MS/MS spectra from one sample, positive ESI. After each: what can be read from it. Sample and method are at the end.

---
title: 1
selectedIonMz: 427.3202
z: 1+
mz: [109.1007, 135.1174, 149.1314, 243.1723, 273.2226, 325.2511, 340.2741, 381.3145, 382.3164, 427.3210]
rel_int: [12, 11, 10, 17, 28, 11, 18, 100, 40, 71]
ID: Main product ions: 381.3145 C27H41O+, 325.2511 C23H33O+, 109.1007 C8H13+. Ion C28H43O3+, likely [M+H]+ of C28H42O3; structure open. Confidence 0.93. tR 441 s.
Chance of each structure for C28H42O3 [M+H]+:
  CC1(C)CCCC2(C)C1CCC1(C)C3CCC4(C)CCC(C(=O)O)CC4C3=CC(=O)C12, p=31%
  other, p=69%

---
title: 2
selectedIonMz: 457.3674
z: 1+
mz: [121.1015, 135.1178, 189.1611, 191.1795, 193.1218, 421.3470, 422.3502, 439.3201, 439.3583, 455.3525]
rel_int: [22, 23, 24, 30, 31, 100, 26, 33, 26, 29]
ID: Assigned ions: 421.3470 C30H45O+, 193.1218 C12H17O2+. The ion is C30H49O3+. Confidence 1.00. tR 446 s.

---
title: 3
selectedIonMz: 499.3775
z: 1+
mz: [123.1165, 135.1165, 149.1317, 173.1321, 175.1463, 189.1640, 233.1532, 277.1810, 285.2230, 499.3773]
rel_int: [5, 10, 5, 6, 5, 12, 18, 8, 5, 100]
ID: Fragment formulas: 233.1532 C15H21O2+, 189.1640 C14H21+. The ion is C32H51O4+. Class: Prenol lipids. Confidence 1.00. tR 448 s.

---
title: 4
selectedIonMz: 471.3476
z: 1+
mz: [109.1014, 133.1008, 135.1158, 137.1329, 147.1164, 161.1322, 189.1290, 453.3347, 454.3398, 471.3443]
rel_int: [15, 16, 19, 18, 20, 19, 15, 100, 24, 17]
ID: Fragment formulas: 453.3347 C30H45O3+, 161.1322 C12H17+, 137.1329 C10H17+. The ion is C30H47O4+. Confidence 0.99. tR 449 s.

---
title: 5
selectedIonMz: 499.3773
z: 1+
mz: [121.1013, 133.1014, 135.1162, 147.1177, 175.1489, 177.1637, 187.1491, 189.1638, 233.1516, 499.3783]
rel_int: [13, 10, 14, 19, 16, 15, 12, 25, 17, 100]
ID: Peaks explained: 189.1638 C14H21+, 177.1637 C13H21+, 175.1489 C13H19+. The ion is C32H51O4+. Confidence 1.00. tR 449 s.

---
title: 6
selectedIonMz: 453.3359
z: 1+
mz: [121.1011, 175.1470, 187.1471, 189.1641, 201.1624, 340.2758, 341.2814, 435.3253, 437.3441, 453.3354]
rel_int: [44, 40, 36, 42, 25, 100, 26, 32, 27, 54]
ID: Main product ions: 435.3253 C30H43O2+, 189.1641 C14H21+, 187.1471 C14H19+. The ion is C30H45O3+. Confidence 0.99. tR 454 s.

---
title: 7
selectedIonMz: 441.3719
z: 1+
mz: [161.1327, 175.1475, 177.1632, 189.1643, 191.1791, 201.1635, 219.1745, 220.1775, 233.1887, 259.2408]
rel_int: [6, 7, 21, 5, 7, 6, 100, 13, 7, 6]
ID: Main product ions: 219.1745 C15H23O+, 177.1632 C13H21+, 175.1475 C13H19+. Ion C30H49O2+, likely [M+H]+ of C30H48O2; structure open. Confidence 0.99. tR 456 s.

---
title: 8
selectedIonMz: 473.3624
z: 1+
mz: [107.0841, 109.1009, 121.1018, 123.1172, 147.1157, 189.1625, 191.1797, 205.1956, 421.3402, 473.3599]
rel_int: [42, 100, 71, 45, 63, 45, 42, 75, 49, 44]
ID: Fragment formulas: 205.1956 C15H25+, 109.1009 C8H13+. The ion is C30H49O4+. Class: Prenol lipids. Confidence 0.99. tR 459 s.
Chance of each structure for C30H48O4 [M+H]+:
  CC1C2C3CCC4C5(C)CCC(O)C(C)(C)C5CCC4(C)C3(C)CCC23CC(O)C1(C)OC3=O, p=4%
  Echinocystic acid, CC1(C)CCC2(C(=O)O)C(O)CC3(C)C(=CCC4C5(C)CCC(O)C(C)(C)C5CCC43C)C2C1, p=4%
  Triptotriterpenic acid A, CC1(C(=O)O)CC(O)C2(C)CCC3(C)C(=CCC4C5(C)CCC(O)C(C)(C)C5CCC43C)C2C1, p=4%
  other, p=88%

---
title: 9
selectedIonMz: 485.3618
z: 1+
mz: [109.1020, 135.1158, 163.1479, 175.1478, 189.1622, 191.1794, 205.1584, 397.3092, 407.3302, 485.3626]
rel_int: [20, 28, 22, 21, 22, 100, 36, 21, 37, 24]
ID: Assigned ions: 407.3302 C29H43O+, 205.1584 C14H21O+, 191.1794 C14H23+, 163.1479 C12H19+. The ion is C31H49O4+. Confidence 1.00. tR 461 s.

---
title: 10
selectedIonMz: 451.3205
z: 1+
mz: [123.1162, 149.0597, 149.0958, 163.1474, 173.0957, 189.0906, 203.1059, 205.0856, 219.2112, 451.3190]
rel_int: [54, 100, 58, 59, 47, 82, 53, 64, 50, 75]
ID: Main product ions: 189.0906 C12H13O2+, 149.0597 C9H9O2+. Ion formula probably C30H43O3+. Confidence 0.74. tR 463 s.

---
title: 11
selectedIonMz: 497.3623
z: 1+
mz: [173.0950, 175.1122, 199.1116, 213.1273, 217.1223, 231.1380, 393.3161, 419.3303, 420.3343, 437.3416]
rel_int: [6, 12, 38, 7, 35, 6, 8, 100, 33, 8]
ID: Fragments: 419.3303 C30H43O+, 217.1223 C14H17O2+, 199.1116 C14H15O+. The ion is C32H49O4+. Confidence 1.00. tR 465 s.

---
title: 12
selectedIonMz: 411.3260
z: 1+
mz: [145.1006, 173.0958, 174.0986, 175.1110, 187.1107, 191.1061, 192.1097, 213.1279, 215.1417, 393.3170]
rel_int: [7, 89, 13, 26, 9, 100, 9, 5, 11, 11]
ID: Fragment formulas: 191.1061 C12H15O2+, 175.1110 C12H15O+, 173.0958 C12H13O+. The ion is C28H43O2+. Class: Steroids and steroid derivatives. Confidence 1.00. tR 466 s.

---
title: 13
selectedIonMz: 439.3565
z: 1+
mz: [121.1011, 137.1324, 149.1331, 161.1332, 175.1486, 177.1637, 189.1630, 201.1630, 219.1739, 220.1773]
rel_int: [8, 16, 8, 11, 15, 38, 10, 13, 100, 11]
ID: Peaks explained: 219.1739 C15H23O+, 201.1630 C15H21+, 177.1637 C13H21+, 175.1486 C13H19+, 161.1332 C12H17+, 137.1324 C10H17+. Ion C30H47O2+, likely [M+H]+ of C30H46O2; structure open. Class: Prenol lipids. Confidence 0.74. tR 467 s.

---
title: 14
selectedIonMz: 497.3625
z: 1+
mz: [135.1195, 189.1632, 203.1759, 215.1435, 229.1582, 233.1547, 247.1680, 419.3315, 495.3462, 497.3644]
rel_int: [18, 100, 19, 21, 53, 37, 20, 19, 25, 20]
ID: Fragment formulas: 229.1582 C16H21O+, 215.1435 C15H19O+, 189.1632 C14H21+. The ion is C32H49O4+. Confidence 1.00. tR 468 s.

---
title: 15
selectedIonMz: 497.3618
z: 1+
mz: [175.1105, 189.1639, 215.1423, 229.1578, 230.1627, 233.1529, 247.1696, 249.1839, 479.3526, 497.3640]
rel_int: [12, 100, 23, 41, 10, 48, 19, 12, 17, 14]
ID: Peaks explained: 233.1529 C15H21O2+, 189.1639 C14H21+. The ion is C32H49O4+. Confidence 1.00. tR 469 s.

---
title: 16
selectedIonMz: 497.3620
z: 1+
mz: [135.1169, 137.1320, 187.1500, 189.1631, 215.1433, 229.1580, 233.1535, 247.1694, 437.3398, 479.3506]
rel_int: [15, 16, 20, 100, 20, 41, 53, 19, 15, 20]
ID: Assigned ions: 233.1535 C15H21O2+, 189.1631 C14H21+. The ion is C32H49O4+. Confidence 1.00. tR 470 s.

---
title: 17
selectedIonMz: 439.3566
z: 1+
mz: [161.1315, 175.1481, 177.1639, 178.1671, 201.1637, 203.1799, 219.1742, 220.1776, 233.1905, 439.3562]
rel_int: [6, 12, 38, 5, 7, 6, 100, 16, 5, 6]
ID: Fragments: 219.1742 C15H23O+, 201.1637 C15H21+, 177.1639 C13H21+, 175.1481 C13H19+. The ion is C30H47O2+. Confidence 1.00. tR 474 s.

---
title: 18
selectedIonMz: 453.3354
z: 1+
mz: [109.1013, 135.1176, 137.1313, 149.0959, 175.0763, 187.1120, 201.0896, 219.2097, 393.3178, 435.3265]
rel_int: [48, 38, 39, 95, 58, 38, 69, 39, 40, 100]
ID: Fragments: 435.3265 C30H43O2+, 219.2097 C16H27+, 149.0959 C10H13O+, 109.1013 C8H13+. Ion C30H45O3+, likely [M+H]+ of C30H44O3; structure open. Confidence 0.93. tR 477 s.

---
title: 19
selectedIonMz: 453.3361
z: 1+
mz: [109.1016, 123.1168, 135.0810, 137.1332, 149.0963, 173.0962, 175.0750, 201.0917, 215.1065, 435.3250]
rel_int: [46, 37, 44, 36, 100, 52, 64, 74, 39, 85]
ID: Assigned ions: 435.3250 C30H43O2+, 149.0963 C10H13O+. Ion C30H45O3+, likely [M+H]+ of C30H44O3; structure open. Confidence 0.94. tR 478 s.

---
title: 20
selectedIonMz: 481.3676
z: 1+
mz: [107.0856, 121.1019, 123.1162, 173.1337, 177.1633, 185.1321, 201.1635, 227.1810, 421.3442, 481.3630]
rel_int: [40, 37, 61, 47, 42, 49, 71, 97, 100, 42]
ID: Assigned ions: 421.3442 C30H45O+, 201.1635 C15H21+, 185.1321 C14H17+, 177.1633 C13H21+, 123.1162 C9H15+, 107.0856 C8H11+. The ion is C32H49O3+. Confidence 1.00. tR 480 s.

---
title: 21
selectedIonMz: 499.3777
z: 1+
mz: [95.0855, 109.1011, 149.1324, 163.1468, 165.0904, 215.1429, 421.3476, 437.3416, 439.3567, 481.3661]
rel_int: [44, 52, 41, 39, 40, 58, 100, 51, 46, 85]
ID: Fragment formulas: 481.3661 C32H49O3+, 421.3476 C30H45O+, 215.1429 C15H19O+. The ion is C32H51O4+. Confidence 1.00. tR 485 s.

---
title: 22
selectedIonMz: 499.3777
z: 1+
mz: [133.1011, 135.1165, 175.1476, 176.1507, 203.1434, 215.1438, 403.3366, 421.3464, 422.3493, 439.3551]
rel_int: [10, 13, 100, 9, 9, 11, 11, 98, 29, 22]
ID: Assigned ions: 421.3464 C30H45O+, 175.1476 C13H19+. The ion is C32H51O4+. Confidence 1.00. tR 492 s.

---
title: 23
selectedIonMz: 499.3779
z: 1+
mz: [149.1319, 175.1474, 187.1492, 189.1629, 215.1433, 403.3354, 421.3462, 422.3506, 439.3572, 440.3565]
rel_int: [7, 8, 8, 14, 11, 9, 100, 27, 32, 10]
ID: Fragment formulas: 439.3572 C30H47O2+, 421.3462 C30H45O+, 403.3354 C30H43+, 215.1433 C15H19O+, 189.1629 C14H21+, 175.1474 C13H19+. The ion is C32H51O4+. Confidence 0.99. tR 496 s.

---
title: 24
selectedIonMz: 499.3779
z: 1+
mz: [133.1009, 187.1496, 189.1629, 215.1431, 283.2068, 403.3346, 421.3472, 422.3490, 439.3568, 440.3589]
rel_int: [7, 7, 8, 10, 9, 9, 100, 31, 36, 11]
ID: Peaks explained: 439.3568 C30H47O2+, 421.3472 C30H45O+, 283.2068 C20H27O+, 215.1431 C15H19O+. The ion is C32H51O4+. Confidence 0.99. tR 497 s.

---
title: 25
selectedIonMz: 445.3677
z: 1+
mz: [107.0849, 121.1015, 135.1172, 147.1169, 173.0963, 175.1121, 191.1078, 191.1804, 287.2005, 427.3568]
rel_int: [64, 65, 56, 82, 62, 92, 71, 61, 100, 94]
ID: Fragments: 427.3568 C29H47O2+, 287.2005 C19H27O2+. The ion is C29H49O3+. Class: Steroids and steroid derivatives. Confidence 0.99. tR 500 s.

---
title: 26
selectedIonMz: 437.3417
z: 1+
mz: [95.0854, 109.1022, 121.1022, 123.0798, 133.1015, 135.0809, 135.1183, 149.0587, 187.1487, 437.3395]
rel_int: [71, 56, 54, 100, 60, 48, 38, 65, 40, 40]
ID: Fragment formulas: 149.0587 C9H9O2+, 123.0798 C8H11O+, 95.0854 C7H11+. The ion is C30H45O2+. Confidence 0.97. tR 511 s.

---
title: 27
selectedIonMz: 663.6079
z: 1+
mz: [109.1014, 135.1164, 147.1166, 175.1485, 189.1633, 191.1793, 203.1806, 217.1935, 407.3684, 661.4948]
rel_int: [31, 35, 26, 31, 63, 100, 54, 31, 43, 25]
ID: Fragment formulas: 407.3684 C30H47+, 191.1793 C14H23+, 189.1633 C14H21+, 175.1485 C13H19+. The ion is C46H79O2+. Confidence 0.92. tR 518 s.

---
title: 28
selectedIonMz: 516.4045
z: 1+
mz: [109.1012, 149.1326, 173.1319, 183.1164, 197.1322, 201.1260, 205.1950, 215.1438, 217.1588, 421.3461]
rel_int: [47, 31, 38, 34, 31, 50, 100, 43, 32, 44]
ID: Peaks explained: 421.3461 C30H45O+, 215.1438 C15H19O+, 205.1950 C15H25+, 109.1012 C8H13+. Ion C32H54NO4+, likely [M+NH4]+ of C32H50O4; structure open. Confidence 0.96. tR 521 s.

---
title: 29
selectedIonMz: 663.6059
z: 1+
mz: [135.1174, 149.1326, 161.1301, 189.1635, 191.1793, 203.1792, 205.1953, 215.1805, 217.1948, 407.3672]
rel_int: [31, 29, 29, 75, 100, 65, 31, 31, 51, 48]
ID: Assigned ions: 203.1792 C15H23+, 191.1793 C14H23+, 189.1635 C14H21+. The ion is C46H79O2+. Confidence 0.92. tR 523 s.

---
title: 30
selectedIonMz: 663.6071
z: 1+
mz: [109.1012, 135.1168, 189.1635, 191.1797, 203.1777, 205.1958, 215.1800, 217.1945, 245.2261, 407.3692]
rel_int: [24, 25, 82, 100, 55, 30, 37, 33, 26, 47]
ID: The ion is C46H79O2+. Confidence 0.92. tR 524 s.

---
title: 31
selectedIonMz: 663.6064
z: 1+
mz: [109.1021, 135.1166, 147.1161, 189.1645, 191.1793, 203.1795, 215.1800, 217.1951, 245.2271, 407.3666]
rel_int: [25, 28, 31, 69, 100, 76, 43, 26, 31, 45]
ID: Fragment formulas: 407.3666 C30H47+, 245.2271 C18H29+, 215.1800 C16H23+, 203.1795 C15H23+, 191.1793 C14H23+, 189.1645 C14H21+. The ion is C46H79O2+. Confidence 0.92. tR 526 s.

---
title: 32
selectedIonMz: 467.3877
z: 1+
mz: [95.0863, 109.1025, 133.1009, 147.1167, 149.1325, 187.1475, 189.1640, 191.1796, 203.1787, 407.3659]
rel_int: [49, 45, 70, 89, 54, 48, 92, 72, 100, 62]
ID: Assigned ions: 407.3659 C30H47+, 203.1787 C15H23+, 191.1796 C14H23+, 189.1640 C14H21+, 149.1325 C11H17+, 95.0863 C7H11+. The ion is C32H51O2+. Class: Prenol lipids. Confidence 1.00. tR 539 s.

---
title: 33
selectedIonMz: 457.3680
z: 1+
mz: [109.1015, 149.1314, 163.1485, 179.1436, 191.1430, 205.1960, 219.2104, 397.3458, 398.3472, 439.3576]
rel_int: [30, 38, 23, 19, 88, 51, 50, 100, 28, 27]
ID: Fragment formulas: 439.3576 C30H47O2+, 397.3458 C28H45O+, 219.2104 C16H27+, 191.1430 C13H19O+, 149.1314 C11H17+, 109.1015 C8H13+. Ion C30H49O3+, likely [M+H]+ of C30H48O3; structure open. Confidence 0.97. tR 544 s.

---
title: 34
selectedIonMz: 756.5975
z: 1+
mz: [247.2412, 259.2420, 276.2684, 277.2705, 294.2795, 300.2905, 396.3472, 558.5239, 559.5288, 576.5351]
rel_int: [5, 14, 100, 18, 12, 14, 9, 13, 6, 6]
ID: Ion C43H82NO9+, likely [M+H]+ of C43H81NO9; structure open. Class: Sphingolipids. Confidence 1.00. tR 558 s.

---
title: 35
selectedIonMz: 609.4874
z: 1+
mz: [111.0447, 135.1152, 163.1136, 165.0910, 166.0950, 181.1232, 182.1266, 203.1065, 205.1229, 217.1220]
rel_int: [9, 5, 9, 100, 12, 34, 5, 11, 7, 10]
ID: Fragment formulas: 217.1220 C14H17O2+, 203.1065 C13H15O2+, 165.0910 C10H13O2+. The ion is C40H65O4+. Confidence 0.92. tR 576 s.

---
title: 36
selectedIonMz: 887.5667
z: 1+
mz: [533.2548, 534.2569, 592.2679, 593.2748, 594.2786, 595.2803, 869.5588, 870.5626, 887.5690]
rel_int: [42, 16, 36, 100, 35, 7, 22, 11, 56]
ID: Fragments: 593.2748 C35H37N4O5+, 533.2548 C33H33N4O3+. Ion C55H75N4O6+, likely [M+H]+ of C55H74N4O6; structure open. Class: Tetrapyrroles and derivatives. Confidence 0.98. tR 610 s.

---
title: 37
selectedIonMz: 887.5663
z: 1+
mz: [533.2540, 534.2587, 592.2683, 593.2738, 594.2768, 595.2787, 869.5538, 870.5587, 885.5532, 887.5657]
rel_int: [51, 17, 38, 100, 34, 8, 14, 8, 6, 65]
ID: Fragments: 869.5538 C55H73N4O5+, 593.2738 C35H37N4O5+, 592.2683 C37H38NO6+, 533.2540 C33H33N4O3+. Ion C55H75N4O6+, likely [M+H]+ of C55H74N4O6; structure open. Class: Tetrapyrroles and derivatives. Confidence 0.98. tR 611 s.

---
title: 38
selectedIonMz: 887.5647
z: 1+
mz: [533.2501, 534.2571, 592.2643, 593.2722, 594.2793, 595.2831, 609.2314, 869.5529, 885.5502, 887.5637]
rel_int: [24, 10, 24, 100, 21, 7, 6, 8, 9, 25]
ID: Ion C55H75N4O6+, likely [M+H]+ of C55H74N4O6; structure open. Class: Tetrapyrroles and derivatives. Confidence 0.95. tR 620 s.

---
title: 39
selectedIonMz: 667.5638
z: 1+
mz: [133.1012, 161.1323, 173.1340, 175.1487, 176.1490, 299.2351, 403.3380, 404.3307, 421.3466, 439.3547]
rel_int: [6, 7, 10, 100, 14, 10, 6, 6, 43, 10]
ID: The ion is C44H75O4+. Confidence 0.90. tR 712 s.

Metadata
Sample origin: Atta texana
Instrument: maXis
Material: fungus garden
Extract: dichloromethane-methanol (2:1)
Setting: fungus garden layer D
Method: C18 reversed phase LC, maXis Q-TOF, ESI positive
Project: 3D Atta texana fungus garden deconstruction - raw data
